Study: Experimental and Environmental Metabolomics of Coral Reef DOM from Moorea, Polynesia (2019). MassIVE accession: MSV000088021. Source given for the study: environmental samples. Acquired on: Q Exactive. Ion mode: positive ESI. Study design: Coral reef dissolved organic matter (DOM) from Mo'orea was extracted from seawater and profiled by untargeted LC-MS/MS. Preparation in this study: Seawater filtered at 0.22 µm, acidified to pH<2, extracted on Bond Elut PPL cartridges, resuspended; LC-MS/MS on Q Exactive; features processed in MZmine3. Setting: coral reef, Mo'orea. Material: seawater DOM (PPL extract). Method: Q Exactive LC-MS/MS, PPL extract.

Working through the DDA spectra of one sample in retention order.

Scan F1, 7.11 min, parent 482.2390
strong (>30%): 447.2030 [C24H31O8+ (H2O + NH3 lost)] 429.1862 401.1968 [C23H29O6+ (CH7NO3 lost)] 465.2188 107.0857 [C8H11+] 383.1856 [C23H27O5+ (CH9NO4 lost)] 133.1013 [C10H13+] 387.1822 119.0857 [C9H11+] 95.0493 [C6H7O+] 109.0650 [C7H9O+] 419.2123 369.1702 [C22H25O5+ (C2H11NO4 lost)] 161.0964 [C11H13O+]
Assignment: Ion formula C24H36NO9+; adduct and structure open.

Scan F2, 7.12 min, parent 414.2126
strong (>30%): 379.1753 [C20H27O7+ (H2O + NH3 lost)] 361.1647 [C20H25O6+ (2 H2O + NH3 lost)] 333.1700 [C19H25O5+ (CH7NO3 lost)] 365.1599 [C19H25O7+ (CH7NO lost)] 319.1543 [C18H23O5+ (C2H9NO3 lost)] 347.1491 [C19H23O6+ (CH9NO2 lost)] 301.1438 [C18H21O4+ (C2H11NO4 lost)] 397.1862 [C20H29O8+ (NH3 lost)] 351.1810 [C19H27O6+ (CH5NO2 lost)] 315.1595 [C19H23O4+ (CH9NO4 lost)] 273.1489 [C17H21O3+ (C3H11NO5 lost)] 361.2023 259.1334
medium (5-30%): 329.1385 [C19H21O5+ (CH11NO3 lost)]
Assignment: Ion C20H32NO8+, likely [M+NH4]+ of C20H28O8; structure open.

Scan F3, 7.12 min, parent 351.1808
strong (>30%): 333.1703 [C19H25O5+ (H2O lost)] 315.1595 [C19H23O4+ (2 H2O lost)] 287.1646 [C18H23O3+ (CH2O2 + H2O lost)] 273.1489 [C17H21O3+ (C2H6O3 lost)] 107.0857 [C8H11+] 334.1725 351.1804 [C19H27O6+ (precursor)] 109.0650 [C7H9O+] 255.1383 [C17H19O2+ (C2H8O4 lost)] 171.1169 [C13H15+ (C6H12O6 lost)] 259.1336 [C16H19O3+ (C3H8O3 lost)] 145.1013 [C11H13+] 119.0856 [C9H11+] 159.1172 [C12H15+ (C7H12O6 lost)]
Assignment: Ion formula C19H27O6+; adduct and structure open.

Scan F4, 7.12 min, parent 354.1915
strong (>30%): 337.1647 [C18H25O6+ (NH3 lost)] 319.1541 [C18H23O5+ (H2O + NH3 lost)] 291.1591 [C17H23O4+ (CH5NO2 lost)] 273.1487 [C17H21O3+ (CH7NO3 lost)] 301.1434 [C18H21O4+ (2 H2O + NH3 lost)]
medium (5-30%): 319.1906 259.1331 [C16H19O3+ (C2H9NO3 lost)] 245.1538 [C16H21O2+ (C2H7NO4 lost)] 305.1384 [C17H21O5+ (CH7NO lost)] 301.1799 354.1922 [C18H28NO6+ (precursor)] 231.1383 [C15H19O2+ (C3H9NO4 lost)] 287.1280 [C17H19O4+ (CH9NO2 lost)] 277.1436 [C16H21O4+ (C2H7NO2 lost)]
Assignment: Ion C18H28NO6+, likely [M+NH4]+ of C18H24O6; structure open.

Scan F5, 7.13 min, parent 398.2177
strong (>30%): 363.1806 [C20H27O6+ (H2O + NH3 lost)] 345.1700 [C20H25O5+ (2 H2O + NH3 lost)] 317.1750 [C19H25O4+ (CH7NO3 lost)] 114.0914 381.1916 [C20H29O7+ (NH3 lost)] 99.0441 [C5H7O2+] 363.1425 299.1642 [C19H23O3+ (CH9NO4 lost)]
medium (5-30%): 303.1592 [C18H23O4+ (C2H9NO3 lost)] 285.1486 [C18H21O3+ (C2H11NO4 lost)] 381.1528 335.1856 [C19H27O5+ (CH5NO2 lost)] 331.1543 [C19H23O5+ (CH9NO2 lost)] 89.0598 [C4H9O2+]
Assignment: Ion formula C20H32NO7+; adduct and structure open.

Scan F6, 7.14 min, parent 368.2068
strong (>30%): 287.1644 [C18H23O3+ (CH7NO3 lost)] 333.1699 [C19H25O5+ (H2O + NH3 lost)]
medium (5-30%): 351.1814 [C19H27O6+ (NH3 lost)] 315.1593 [C19H23O4+ (2 H2O + NH3 lost)] 368.2091 [C19H30NO6+ (precursor)] 101.0585 305.1750 [C18H25O4+ (CH5NO2 lost)] 259.1689 [C17H23O2+ (C2H7NO4 lost)] 351.1436 333.1336 269.1537 [C18H21O2+ (CH9NO4 lost)] 291.1590 [C17H23O4+ (C2H7NO2 lost)] 333.2051 273.1483 [C17H21O3+ (C2H9NO3 lost)]
Assignment: Ion C19H30NO6+, likely [M+NH4]+ of C19H26O6; structure open.

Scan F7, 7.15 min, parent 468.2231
strong (>30%): 210.1492 [C12H20NO2+] 182.1541 [C11H20NO+] 433.1850 [C23H29O8+ (H2O + NH3 lost)]
medium (5-30%): 415.2128 387.1797 [C22H27O6+ (CH7NO3 lost)] 433.2277 415.1739 451.1931 107.0857 [C8H11+] 373.1644 [C21H25O6+ (C2H9NO3 lost)] 119.0857 [C9H11+] 405.1910 [C22H29O7+ (CH5NO2 lost)] 387.2187 95.0492 [C6H7O+]
Assignment: Ion formula C23H34NO9+; adduct and structure open.

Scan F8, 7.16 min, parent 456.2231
strong (>30%): 421.1855 [C22H29O8+ (H2O + NH3 lost)] 375.1805 [C21H27O6+ (CH7NO3 lost)] 403.1740 403.2131 389.1595 [C21H25O7+ (CH9NO2 lost)] 407.1697 [C21H27O8+ (CH7NO lost)] 343.1541 [C20H23O5+ (C2H11NO4 lost)] 361.1649 [C20H25O6+ (C2H9NO3 lost)] 393.1916 [C21H29O7+ (CH5NO2 lost)] 357.1700 [C21H25O5+ (CH9NO4 lost)] 439.1957 [C22H31O9+ (NH3 lost)] 109.0649 [C7H9O+] 107.0856 [C8H11+] 114.0915
Assignment: Ion formula C22H34NO9+; adduct and structure open.

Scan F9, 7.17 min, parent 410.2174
strong (>30%): 375.1808 [C21H27O6+ (H2O + NH3 lost)] 393.1919 [C21H29O7+ (NH3 lost)] 357.1701 [C21H25O5+ (2 H2O + NH3 lost)] 329.1749 [C20H25O4+ (CH7NO3 lost)] 347.1862 [C20H27O5+ (CH5NO2 lost)] 315.1594 [C19H23O4+ (C2H9NO3 lost)] 375.1422 393.1525
medium (5-30%): 297.1488 [C19H21O3+ (C2H11NO4 lost)] 361.1656 [C20H25O6+ (CH7NO lost)] 347.1486 [C19H23O6+ (C2H9NO lost)] 311.1645 [C20H23O3+ (CH9NO4 lost)] 269.1539 [C18H21O2+ (C3H11NO5 lost)] 343.1547 [C20H23O5+ (CH9NO2 lost)]
Assignment: Ion C21H32NO7+, likely [M+NH4]+ of C21H28O7; structure open.

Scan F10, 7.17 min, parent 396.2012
strong (>30%): 361.1651 [C20H25O6+ (H2O + NH3 lost)] 379.1751 [C20H27O7+ (NH3 lost)] 315.1595 [C19H23O4+ (CH7NO3 lost)] 333.1701 [C19H25O5+ (CH5NO2 lost)] 343.1543 [C20H23O5+ (2 H2O + NH3 lost)] 361.2026 301.1440 [C18H21O4+ (C2H9NO3 lost)]
medium (5-30%): 343.1914 347.1495 [C19H23O6+ (CH7NO lost)] 319.1547 [C18H23O5+ (C2H7NO2 lost)] 297.1489 [C19H21O3+ (CH9NO4 lost)] 255.1382 [C17H19O2+ (C3H11NO5 lost)] 287.1646 [C18H23O3+ (C2H7NO4 lost)] 273.1491 [C17H21O3+ (C3H9NO4 lost)]
Assignment: Ion C20H30NO7+, likely [M+NH4]+ of C20H26O7; structure open.

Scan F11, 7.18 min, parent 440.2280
strong (>30%): 405.1913 [C22H29O7+ (H2O + NH3 lost)] 359.1855 [C21H27O5+ (CH7NO3 lost)] 387.1803 [C22H27O6+ (2 H2O + NH3 lost)] 423.2095 345.1703 [C20H25O5+ (C2H9NO3 lost)] 341.1750 [C21H25O4+ (CH9NO4 lost)] 327.1595 [C20H23O4+ (C2H11NO4 lost)] 377.1967 [C21H29O6+ (CH5NO2 lost)] 373.1647 [C21H25O6+ (CH9NO2 lost)] 391.1759 [C21H27O7+ (CH7NO lost)]
medium (5-30%): 299.1644 [C19H23O3+ (C3H11NO5 lost)] 313.1800 [C20H25O3+ (C2H9NO5 lost)] 369.1695 [C22H25O5+ (H9NO3 lost)] 405.1519
Assignment: Ion C22H34NO8+, likely [M+NH4]+ of C22H30O8; structure open.

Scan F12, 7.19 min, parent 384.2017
strong (>30%): 349.1647 [C19H25O6+ (H2O + NH3 lost)] 367.1754 [C19H27O7+ (NH3 lost)] 321.1699 [C18H25O5+ (CH5NO2 lost)] 303.1595 [C18H23O4+ (CH7NO3 lost)] 331.1541 [C19H23O5+ (2 H2O + NH3 lost)] 349.2020 307.1542 [C17H23O5+ (C2H7NO2 lost)] 331.1909 335.1492 [C18H23O6+ (CH7NO lost)] 289.1439 [C17H21O4+ (C2H9NO3 lost)] 317.1385 [C18H21O5+ (CH9NO2 lost)]
medium (5-30%): 243.1383 [C16H19O2+ (C3H11NO5 lost)] 271.1332 [C17H19O3+ (C2H11NO4 lost)] 285.1487 [C18H21O3+ (CH9NO4 lost)]
Assignment: Ion C19H30NO7+, likely [M+NH4]+ of C19H26O7; structure open.
